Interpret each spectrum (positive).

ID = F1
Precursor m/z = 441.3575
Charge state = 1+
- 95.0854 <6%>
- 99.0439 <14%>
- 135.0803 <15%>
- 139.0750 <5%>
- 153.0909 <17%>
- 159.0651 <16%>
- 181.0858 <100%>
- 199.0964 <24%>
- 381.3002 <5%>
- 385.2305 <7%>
Best ion formula, uncertain: C26H49O5+. Confidence 0.70. RT 1084 s.
Peak assignments: 381.3002 C23H41O4+; 199.0964 C10H15O4+; 181.0858 C10H13O3+; 159.0651 C7H11O4+; 153.0909 C9H13O2+; 139.0750 C8H11O2+; 135.0803 C9H11O+; 99.0439 C5H7O2+; 95.0854 C7H11+

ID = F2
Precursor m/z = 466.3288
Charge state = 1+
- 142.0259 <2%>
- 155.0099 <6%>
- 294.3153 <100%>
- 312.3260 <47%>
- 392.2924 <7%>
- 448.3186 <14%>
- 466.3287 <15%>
Ion C23H49NO6P+, likely [M+H]+ of C23H48NO6P; structure open. Class: Glycerophospholipids. Confidence 0.98. RT 1080 s.
Peak assignments: 466.3287 precursor; 448.3186 C23H47NO5P+; 392.2924 C20H43NO4P+; 312.3260 C20H42NO+; 294.3153 C20H40N+; 155.0099 C3H8O5P+

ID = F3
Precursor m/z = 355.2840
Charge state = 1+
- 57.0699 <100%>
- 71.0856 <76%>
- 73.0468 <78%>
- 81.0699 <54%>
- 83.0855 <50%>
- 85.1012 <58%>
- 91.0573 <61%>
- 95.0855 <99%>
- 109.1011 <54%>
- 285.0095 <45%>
Ion C21H39O4+, likely [M+H]+ of C21H38O4; structure open. Confidence 0.92. RT 1083 s.
Peak assignments: 109.1011 C8H13+; 95.0855 C7H11+; 85.1012 C6H13+; 83.0855 C6H11+; 81.0699 C6H9+; 71.0856 C5H11+; 57.0699 C4H9+

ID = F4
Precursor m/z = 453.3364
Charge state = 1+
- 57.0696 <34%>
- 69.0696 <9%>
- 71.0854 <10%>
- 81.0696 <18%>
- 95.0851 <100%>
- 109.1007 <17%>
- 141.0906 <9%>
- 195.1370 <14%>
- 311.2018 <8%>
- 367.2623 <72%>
Ion formula C30H45O3+; adduct and structure open. Confidence 0.93. RT 1084 s.
Peak assignments: 367.2623 C25H35O2+; 195.1370 C12H19O2+; 141.0906 C8H13O2+; 109.1007 C8H13+; 95.0851 C7H11+; 81.0696 C6H9+; 71.0854 C5H11+; 69.0696 C5H9+; 57.0696 C4H9+

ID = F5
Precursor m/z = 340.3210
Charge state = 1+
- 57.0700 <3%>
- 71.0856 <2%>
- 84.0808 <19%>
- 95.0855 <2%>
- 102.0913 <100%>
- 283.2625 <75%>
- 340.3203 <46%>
Ion formula C21H42NO2+; adduct and structure open. Confidence 0.97. RT 1087 s.
Peak assignments: 340.3203 precursor; 283.2625 C18H35O2+; 102.0913 C5H12NO+; 84.0808 C5H10N+

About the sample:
Source: Homo sapiens
Mass spectrometer: Orbitrap Eclipse
Preparation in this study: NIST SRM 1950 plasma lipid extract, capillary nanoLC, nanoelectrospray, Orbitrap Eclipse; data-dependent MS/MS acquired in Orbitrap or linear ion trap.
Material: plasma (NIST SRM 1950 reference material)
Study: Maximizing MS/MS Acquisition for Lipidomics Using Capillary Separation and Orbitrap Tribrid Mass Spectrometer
